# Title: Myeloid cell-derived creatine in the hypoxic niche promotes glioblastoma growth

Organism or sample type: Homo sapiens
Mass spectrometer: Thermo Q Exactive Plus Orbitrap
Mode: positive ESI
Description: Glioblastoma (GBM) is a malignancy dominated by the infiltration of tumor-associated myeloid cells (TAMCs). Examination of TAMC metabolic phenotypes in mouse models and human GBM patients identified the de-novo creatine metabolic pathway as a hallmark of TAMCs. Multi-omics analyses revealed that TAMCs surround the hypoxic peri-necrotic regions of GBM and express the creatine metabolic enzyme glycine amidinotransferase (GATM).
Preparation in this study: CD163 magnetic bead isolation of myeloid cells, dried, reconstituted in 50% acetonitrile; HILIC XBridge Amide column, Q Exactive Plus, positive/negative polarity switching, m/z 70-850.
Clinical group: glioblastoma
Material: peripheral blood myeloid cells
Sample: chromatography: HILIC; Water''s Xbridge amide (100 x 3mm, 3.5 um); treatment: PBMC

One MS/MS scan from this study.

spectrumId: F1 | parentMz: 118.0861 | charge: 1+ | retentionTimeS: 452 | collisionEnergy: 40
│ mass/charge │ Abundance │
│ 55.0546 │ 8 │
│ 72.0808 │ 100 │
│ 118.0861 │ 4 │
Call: Composition C5H12NO2+; not identified further. Likely class: Carboxylic acids and derivatives. (p = 1.00).
Fragment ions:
  55.0546: C4H7+
  72.0808: C4H10N+
  118.0861: C5H12NO2+ (precursor)
